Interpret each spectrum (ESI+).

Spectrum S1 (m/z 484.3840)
484.3822:999[C24H54NO8+ (precursor)] 467.3561:353[C24H51O8+ loss of NH3] 88.1124:287 327.1992:75[C14H31O8+ loss of C10H23N] 89.0593:48[C4H9O2+] 133.0851:48[C6H13O3+] 229.2187:42 273.2332:37 185.1906:36[C12H25O+] 102.1290:32 177.1099:31 265.1654:29[C12H25O6+] 88.0741:24 272.2598:21 467.2380:19 467.2982:19 397.2031:18 449.3641:14 413.3111:14
Call: Ion formula C24H54NO8+; adduct and structure open. Eluted at 72 s.

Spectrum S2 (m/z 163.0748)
105.0334:999[C7H5O+ loss of C3H6O] 163.0749:888[C10H11O2+ (precursor)] 77.0391:411[C6H5+ loss of C4H6O2] 51.0252:46 102.0923:37
Call: Ion formula C10H11O2+; adduct and structure open. Eluted at 59 s.
Chance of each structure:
- Allyl benzoate, C=CCOC(=O)c1ccccc1 as [M+H]+, p=0.32
- Benzoylacetone, CC(=O)CC(=O)c1ccccc1 as [M+H]+, p=0.07
- cyclopropyl benzoate, O=C(OC1CC1)c1ccccc1 as [M+H]+, p=0.04
- 3-hydroxypropyl benzoate, O=C(OCCCO)c1ccccc1 as [M+H-H2O]+, p=0.03
- 2-hydroxypropyl benzoate, CC(O)COC(=O)c1ccccc1 as [M+H-H2O]+, p=0.03
- other, p=0.51

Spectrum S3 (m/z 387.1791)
105.0703:999[C8H9+] 387.1804:910[C22H27O6+ (precursor)] 121.0639:117[C8H9O+] 267.1239:45[C14H19O5+ loss of C8H8O] 281.1018:33
Call: Ion formula C22H27O6+; adduct and structure open. Eluted at 29 s.

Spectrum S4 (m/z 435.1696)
435.1696:999[C19H33O7P2+ (precursor)] 229.0012:480[C5H11O6P2+] 183.0404:176 165.0297:134[C5H10O4P+] 379.1086:109[C15H25O7P2+ loss of C4H8] 117.0103:66 147.0187:57 417.1616:27 159.0202:21[C6H8O3P+] 83.0499:16
Call: C19H33O7P2+; most likely C19H32O7P2 as [M+H]+. No structure assigned. Eluted at 110 s.
Chance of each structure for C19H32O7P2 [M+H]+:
- CC(C)(C)c1ccc(OP2OCC(CO)(COP(O)O)CO2)c(C(C)(C)C)c1 (in silico), p=0.20
- other, p=0.80

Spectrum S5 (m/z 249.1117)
133.0636:999[C9H9O+ loss of C5H8O3] 249.1121:300[C14H17O4+ (precursor)] 105.0689:146[C8H9+ loss of C6H8O4] 231.0991:59 219.1142:33 79.0533:33
Call: Ion formula C14H17O4+; adduct and structure open. Eluted at 77 s.

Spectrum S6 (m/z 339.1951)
189.1263:999[C13H17O+ loss of C9H10O2] 133.0634:433[C9H9O+] 339.1965:144[C22H27O3+ (precursor)]
Call: Ion formula C22H27O3+; adduct and structure open. Eluted at 93 s.

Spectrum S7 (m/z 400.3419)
400.3419:999[C23H46NO4+ (precursor)] 341.2691:187[C20H37O4+ loss of C3H9N] 85.0288:172[C4H5O2+] 239.2366:40[C16H31O+ loss of C7H15NO3] 144.1008:25[C7H14NO2+] 60.0821:22 257.2464:8[C16H33O2+ loss of C7H13NO2]
Call: Ion formula C23H46NO4+; adduct and structure open. Class: Fatty Acyls. Eluted at 100 s.

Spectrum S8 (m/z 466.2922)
325.2731:999[C20H37O3+ loss of C2H8NO4P] 466.2892:576[C22H45NO7P+ (precursor)] 448.2801:174[C22H43NO6P+ loss of H2O] 425.1646:158 283.1812:142 406.1707:99 449.3413:83 449.1659:61 431.2642:60 449.3614:53 211.2043:51[C14H27O+] 425.1429:50 193.1859:43
Call: [M+H]+ of LPE 17:1, C22H44NO7P (rule-based lipid annotation). Eluted at 87 s.

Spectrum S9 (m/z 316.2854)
281.2472:999[C18H33O2+ loss of H2O + NH3] 299.2571:593[C18H35O3+ loss of NH3] 316.2848:212[C18H38NO3+ (precursor)] 263.2360:148[C18H31O+ loss of 2 H2O + NH3] 245.2257:112[C18H29+ loss of H9NO3] 253.2531:67[C17H33O+ loss of CH5NO2] 235.2417:43[C17H31+ loss of CH7NO3] 95.0860:40[C7H11+] 141.1270:40[C9H17O+ loss of C9H21NO2] 71.0882:35 81.0706:34 256.2616:31
Call: C18H38NO3+; most likely C18H34O3 as [M+NH4]+. No structure assigned. Eluted at 65 s.
Chance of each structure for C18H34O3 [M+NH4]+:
- 10-Oxooctadecanoic acid, CCCCCCCCC(=O)CCCCCCCCC(=O)O, p=0.19
- FA 18:1+1O, CCCCCCCCC1OC1CCCCCCCC(=O)O, p=0.13
- 9-Oxooctadecanoic acid, CCCCCCCCCC(=O)CCCCCCCC(=O)O, p=0.10
- 8-oxo-octadecanoic acid, CCCCCCCCCCC(=O)CCCCCCC(=O)O, p=0.03
- 12-Oxooctadecanoic acid, CCCCCCC(=O)CCCCCCCCCCC(=O)O, p=0.03
- other, p=0.52

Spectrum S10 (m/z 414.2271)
397.2010:999[C24H29O5+ loss of NH3] 119.0852:890[C9H11+] 414.2289:580[C24H32NO5+ (precursor)] 263.1277:382[C15H19O4+ loss of C9H13NO] 135.0796:197[C9H11O+] 133.0636:87[C9H9O+] 207.1010:53[C12H15O3+] 107.0852:53[C8H11+] 129.0538:43[C6H9O3+] 247.1307:41[C15H19O3+ loss of C9H13NO2] 217.1222:37 199.1114:36 159.1162:31
Call: Ion formula C24H32NO5+; adduct and structure open. Eluted at 52 s.

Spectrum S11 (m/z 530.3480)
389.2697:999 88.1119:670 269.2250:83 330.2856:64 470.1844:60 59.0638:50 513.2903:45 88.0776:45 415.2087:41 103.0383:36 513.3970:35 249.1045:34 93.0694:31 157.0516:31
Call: Unassigned. Eluted at 79 s.

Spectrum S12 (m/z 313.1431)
149.0223:999[C8H5O3+ loss of C11H16O] 91.0545:753[C7H7+] 313.1430:457[C19H21O4+ (precursor)] 205.0853:306[C12H13O3+ loss of C7H8O] 239.0704:44[C15H11O3+ loss of C4H10O]
Call: Ion formula C19H21O4+; adduct and structure open. Eluted at 67 s.

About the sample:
Organism or sample type: Mus musculus
Treatment: high-fat diet, diet reversed to control
Strain: C57BL/6
Time: 24 weeks of age
Material: sciatic nerve
Project: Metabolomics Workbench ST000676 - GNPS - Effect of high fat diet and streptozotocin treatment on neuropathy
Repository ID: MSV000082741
